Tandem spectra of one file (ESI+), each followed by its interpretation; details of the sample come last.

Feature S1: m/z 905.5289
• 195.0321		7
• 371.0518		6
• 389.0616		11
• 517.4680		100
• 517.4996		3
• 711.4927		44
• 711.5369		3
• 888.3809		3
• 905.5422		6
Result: Unassigned. tR 4.9 min.

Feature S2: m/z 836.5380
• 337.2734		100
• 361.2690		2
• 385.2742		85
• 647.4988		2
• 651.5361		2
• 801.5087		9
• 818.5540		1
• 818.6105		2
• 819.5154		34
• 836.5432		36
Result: C46H79NO10P+; most likely C46H75O10P as [M+NH4]+. No structure assigned. Likely class: Glycerophospholipids. Estimated probability 0.98. tR 4.8 min.
Peaks: m/z 836.5432 C46H79NO10P+ precursor | m/z 819.5154 C46H76O10P+ (NH3 lost) | m/z 801.5087 C46H74O9P+ (H2O + NH3 lost) | m/z 385.2742 C25H37O3+ | m/z 337.2734 C21H37O3+

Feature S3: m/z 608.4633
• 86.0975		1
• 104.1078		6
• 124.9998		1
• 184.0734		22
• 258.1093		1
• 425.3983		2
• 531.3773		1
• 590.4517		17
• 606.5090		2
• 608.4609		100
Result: [M+H]+ of LPC 24:0, C32H66NO7P (rule-based lipid annotation). Branching and the place of the chain on the backbone are not determined. tR 5.1 min.
Peaks: m/z 608.4609 C32H67NO7P+ precursor | m/z 590.4517 C32H65NO6P+ (H2O lost) | m/z 425.3983 C27H53O3+ | m/z 258.1093 C8H21NO6P+ | m/z 184.0734 C5H15NO4P+ | m/z 124.9998 C2H6O4P+ | m/z 104.1078 C5H14NO+

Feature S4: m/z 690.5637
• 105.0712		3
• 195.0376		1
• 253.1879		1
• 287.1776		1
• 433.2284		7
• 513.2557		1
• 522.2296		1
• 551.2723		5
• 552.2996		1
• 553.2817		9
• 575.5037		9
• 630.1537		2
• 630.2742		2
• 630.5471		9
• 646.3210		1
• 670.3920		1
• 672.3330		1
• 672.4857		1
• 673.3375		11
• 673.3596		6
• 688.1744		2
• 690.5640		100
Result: No confident match or formula. tR 3.7 min.

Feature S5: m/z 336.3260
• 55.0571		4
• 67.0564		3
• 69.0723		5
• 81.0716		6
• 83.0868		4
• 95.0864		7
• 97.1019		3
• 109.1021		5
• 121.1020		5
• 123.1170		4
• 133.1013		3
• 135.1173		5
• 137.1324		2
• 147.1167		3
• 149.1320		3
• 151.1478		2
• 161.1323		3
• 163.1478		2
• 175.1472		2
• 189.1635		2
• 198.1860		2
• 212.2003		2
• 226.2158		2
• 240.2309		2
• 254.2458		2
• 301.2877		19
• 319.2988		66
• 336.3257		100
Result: Ion formula C22H42NO+; adduct and structure open. Estimated probability 0.99. tR 3.9 min.
Peaks: m/z 336.3257 C22H42NO+ precursor | m/z 319.2988 C22H39O+ (NH3 lost) | m/z 301.2877 C22H37+ (H2O + NH3 lost) | m/z 161.1323 C12H17+ | m/z 149.1320 C11H17+ | m/z 147.1167 C11H15+ | m/z 135.1173 C10H15+ | m/z 133.1013 C10H13+ | m/z 123.1170 C9H15+ | m/z 121.1020 C9H13+ | m/z 109.1021 C8H13+ | m/z 97.1019 C7H13+ | m/z 95.0864 C7H11+

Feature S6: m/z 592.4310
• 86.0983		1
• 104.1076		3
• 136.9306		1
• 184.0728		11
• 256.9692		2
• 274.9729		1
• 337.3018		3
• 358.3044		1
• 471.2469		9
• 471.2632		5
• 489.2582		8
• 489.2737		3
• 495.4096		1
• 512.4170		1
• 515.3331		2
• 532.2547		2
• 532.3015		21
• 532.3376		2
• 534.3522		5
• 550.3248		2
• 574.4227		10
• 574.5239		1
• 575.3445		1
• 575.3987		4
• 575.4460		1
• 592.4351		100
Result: [M+H]+ of LPC 23:1, C31H62NO7P (rule-based lipid annotation). tR 3.9 min.
Peaks: m/z 592.4351 C31H63NO7P+ precursor | m/z 574.4227 C31H61NO6P+ (H2O lost) | m/z 534.3522 C27H53NO7P+ (C4H10 lost) | m/z 184.0728 C5H15NO4P+ | m/z 104.1076 C5H14NO+

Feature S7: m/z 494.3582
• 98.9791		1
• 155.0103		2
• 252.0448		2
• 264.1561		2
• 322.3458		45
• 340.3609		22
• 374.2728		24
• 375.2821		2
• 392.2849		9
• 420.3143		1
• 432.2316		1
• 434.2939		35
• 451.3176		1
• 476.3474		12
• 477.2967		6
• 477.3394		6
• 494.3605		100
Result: Not annotated. tR 3.9 min.

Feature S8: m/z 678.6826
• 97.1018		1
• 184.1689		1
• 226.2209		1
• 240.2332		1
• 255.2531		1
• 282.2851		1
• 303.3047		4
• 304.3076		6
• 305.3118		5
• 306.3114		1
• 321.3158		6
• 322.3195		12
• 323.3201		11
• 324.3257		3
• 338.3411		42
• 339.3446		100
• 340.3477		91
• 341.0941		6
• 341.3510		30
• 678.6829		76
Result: Unknown. tR 4.6 min.

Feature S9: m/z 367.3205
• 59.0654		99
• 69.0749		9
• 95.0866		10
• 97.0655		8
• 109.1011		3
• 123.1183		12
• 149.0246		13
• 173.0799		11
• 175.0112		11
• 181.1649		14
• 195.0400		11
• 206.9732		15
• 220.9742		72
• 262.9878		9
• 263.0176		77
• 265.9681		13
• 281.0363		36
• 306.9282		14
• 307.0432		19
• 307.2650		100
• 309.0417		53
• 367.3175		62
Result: No confident match or formula. tR 4.0 min.

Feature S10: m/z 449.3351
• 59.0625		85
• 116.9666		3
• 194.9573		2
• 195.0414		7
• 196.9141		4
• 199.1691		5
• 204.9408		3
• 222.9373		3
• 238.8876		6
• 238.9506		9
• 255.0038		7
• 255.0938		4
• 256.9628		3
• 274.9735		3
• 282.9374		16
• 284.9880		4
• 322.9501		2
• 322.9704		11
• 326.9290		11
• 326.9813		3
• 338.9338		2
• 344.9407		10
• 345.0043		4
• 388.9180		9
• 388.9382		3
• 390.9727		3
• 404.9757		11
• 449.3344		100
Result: Not annotated. tR 3.7 min.

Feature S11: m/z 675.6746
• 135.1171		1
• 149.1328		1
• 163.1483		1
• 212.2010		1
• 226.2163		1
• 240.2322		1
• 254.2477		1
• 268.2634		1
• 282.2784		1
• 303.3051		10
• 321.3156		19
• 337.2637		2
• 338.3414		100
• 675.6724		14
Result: Ion formula C44H87N2O2+; adduct and structure open. Likely class: Fatty Acyls. Estimated probability 0.98. tR 4.5 min.
Peaks: m/z 675.6724 C44H87N2O2+ precursor | m/z 338.3414 C22H44NO+ | m/z 321.3156 C22H41O+ | m/z 303.3051 C22H39+

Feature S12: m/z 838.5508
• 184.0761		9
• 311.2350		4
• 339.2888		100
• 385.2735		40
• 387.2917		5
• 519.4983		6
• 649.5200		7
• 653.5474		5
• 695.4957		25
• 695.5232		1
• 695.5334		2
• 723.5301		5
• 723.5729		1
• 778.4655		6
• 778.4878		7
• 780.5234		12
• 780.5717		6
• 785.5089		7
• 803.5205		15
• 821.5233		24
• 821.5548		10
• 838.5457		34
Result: Tentative composition C46H81NO10P+. tR 5.3 min.
Peaks: m/z 821.5548 C46H80NO9P+• | m/z 803.5205 C46H76O9P+ (H2O + NH3 lost) | m/z 785.5089 C46H74O8P+ (2 H2O + NH3 lost) | m/z 723.5301 C42H76O7P+ | m/z 339.2888 C21H39O3+ | m/z 184.0761 C12H10NO+

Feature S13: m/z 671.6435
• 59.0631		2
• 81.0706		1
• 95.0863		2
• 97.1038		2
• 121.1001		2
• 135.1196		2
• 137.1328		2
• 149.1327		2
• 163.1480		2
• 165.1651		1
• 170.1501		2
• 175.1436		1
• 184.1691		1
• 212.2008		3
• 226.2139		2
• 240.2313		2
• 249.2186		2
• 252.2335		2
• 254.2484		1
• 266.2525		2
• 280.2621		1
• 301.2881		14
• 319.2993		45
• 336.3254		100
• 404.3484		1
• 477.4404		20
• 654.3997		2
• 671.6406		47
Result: Ion formula C44H83N2O2+; adduct and structure open. Estimated probability 0.98. tR 3.9 min.
Peaks: m/z 671.6406 C44H83N2O2+ precursor | m/z 477.4404 C30H57N2O2+ | m/z 336.3254 C22H42NO+ | m/z 319.2993 C22H39O+ | m/z 301.2881 C22H37+

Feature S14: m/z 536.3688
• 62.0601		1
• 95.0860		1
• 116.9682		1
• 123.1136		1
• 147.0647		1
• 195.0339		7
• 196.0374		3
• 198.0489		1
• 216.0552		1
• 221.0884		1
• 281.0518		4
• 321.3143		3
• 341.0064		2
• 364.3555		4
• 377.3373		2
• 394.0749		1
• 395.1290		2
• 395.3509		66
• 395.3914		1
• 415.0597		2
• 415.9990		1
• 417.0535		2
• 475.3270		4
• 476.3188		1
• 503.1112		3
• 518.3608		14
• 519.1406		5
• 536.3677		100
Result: [M+H]+ of LPE 22:1, C27H54NO7P (rule-based lipid annotation). The chain is known only by its carbons and double bonds. tR 3.6 min.
Peaks: m/z 536.3677 C27H55NO7P+ precursor | m/z 518.3608 C27H53NO6P+ (H2O lost) | m/z 395.3509 C25H47O3+ | m/z 364.3555 C24H46NO+ | m/z 321.3143 C22H41O+

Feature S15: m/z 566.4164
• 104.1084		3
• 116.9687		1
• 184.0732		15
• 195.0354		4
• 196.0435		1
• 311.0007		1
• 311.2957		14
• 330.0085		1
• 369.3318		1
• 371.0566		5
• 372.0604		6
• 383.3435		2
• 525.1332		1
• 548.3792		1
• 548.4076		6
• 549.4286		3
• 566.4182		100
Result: [M+H]+ of LPC 21:0, C29H60NO7P (rule-based lipid annotation). tR 3.8 min.
Peaks: m/z 566.4182 C29H61NO7P+ precursor | m/z 548.4076 C29H59NO6P+ (H2O lost) | m/z 311.2957 C20H39O2+ | m/z 184.0732 C5H15NO4P+

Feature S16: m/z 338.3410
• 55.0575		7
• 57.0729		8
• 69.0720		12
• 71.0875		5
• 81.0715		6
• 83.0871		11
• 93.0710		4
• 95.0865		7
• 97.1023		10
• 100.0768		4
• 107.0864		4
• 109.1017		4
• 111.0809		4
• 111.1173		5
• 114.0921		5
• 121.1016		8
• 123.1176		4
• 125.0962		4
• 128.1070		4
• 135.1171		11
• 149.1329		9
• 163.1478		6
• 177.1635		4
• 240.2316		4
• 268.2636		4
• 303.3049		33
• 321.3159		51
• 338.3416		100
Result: Ion formula C22H44NO+; adduct and structure open. Likely class: Fatty Acyls. Estimated probability 0.99. tR 4.5 min.
Peaks: m/z 338.3416 C22H44NO+ precursor | m/z 321.3159 C22H41O+ (NH3 lost) | m/z 303.3049 C22H39+ (H2O + NH3 lost) | m/z 268.2636 C17H34NO+ (C5H10 lost) | m/z 240.2316 C15H30NO+ (C7H14 lost) | m/z 177.1635 C13H21+ | m/z 163.1478 C12H19+ | m/z 149.1329 C11H17+ | m/z 135.1171 C10H15+ | m/z 128.1070 C7H14NO+ | m/z 125.0962 C8H13O+ | m/z 123.1176 C9H15+ | m/z 121.1016 C9H13+ | m/z 114.0921 C6H12NO+ | m/z 111.1173 C8H15+ | m/z 111.0809 C7H11O+ | m/z 109.1017 C8H13+ | m/z 107.0864 C8H11+ | m/z 100.0768 C5H10NO+ | m/z 97.1023 C7H13+ | m/z 95.0865 C7H11+

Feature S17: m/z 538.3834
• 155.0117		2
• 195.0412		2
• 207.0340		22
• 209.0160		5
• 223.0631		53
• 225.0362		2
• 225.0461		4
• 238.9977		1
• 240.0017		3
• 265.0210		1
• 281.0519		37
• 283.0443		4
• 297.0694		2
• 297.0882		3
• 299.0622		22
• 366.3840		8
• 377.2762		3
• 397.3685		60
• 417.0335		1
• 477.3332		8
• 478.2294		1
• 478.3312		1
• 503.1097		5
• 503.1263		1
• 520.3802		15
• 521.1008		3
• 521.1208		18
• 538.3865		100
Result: LPE 22:0, C27H56NO7P, [M+H]+; lysophosphatidylethanolamine by its class-specific fragments. Branching and the place of the chain on the backbone are not determined. tR 4.4 min.
Peaks: m/z 538.3865 C27H57NO7P+ precursor | m/z 477.3332 C25H50O6P+ (C2H7NO lost) | m/z 397.3685 C25H49O3+

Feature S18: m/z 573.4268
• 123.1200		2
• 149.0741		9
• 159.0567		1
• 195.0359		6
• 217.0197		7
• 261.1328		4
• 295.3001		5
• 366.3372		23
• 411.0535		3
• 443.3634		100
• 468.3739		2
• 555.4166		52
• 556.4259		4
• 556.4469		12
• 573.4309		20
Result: C31H61N2O5S+; most likely C31H60N2O5S as [M+H]+. No structure assigned. Likely class: Fatty Acyls. Estimated probability 0.94. tR 5.1 min.
Structure candidates for C31H60N2O5S [M+H]+, most likely first: CCCCCCCCCCCCCCCCCCCC(=O)SCCNC(=O)CCNC(=O)C(O)C(C)(C)CO (in silico) 0.21 | other 0.79
Peaks: m/z 573.4309 C31H61N2O5S+ precursor | m/z 555.4166 C31H59N2O4S+ (H2O lost) | m/z 443.3634 C28H47N2O2+ | m/z 366.3372 C23H44NO2+ | m/z 295.3001 C20H39O+ | m/z 149.0741 C5H13N2OS+

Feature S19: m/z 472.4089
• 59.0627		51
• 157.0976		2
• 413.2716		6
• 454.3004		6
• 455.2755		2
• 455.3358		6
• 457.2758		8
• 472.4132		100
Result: Unassigned. tR 4.0 min.

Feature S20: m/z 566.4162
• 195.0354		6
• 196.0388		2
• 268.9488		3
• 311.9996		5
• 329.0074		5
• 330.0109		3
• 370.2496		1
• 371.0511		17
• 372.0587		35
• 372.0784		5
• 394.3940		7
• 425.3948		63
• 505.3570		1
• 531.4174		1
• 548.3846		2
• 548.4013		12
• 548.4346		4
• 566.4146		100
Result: Level 3: LPE 24:0 | C29H60NO7P | [M+H]+. tR 5.3 min.

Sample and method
Species: Mus musculus
This injection: health: control; material: Sciatic Nerve; genotype: db/m control; method: positive ion mode
Dataset: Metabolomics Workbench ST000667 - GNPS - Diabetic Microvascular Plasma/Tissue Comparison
Keywords: Metabolomics Workbench, ST000667, MS analysis
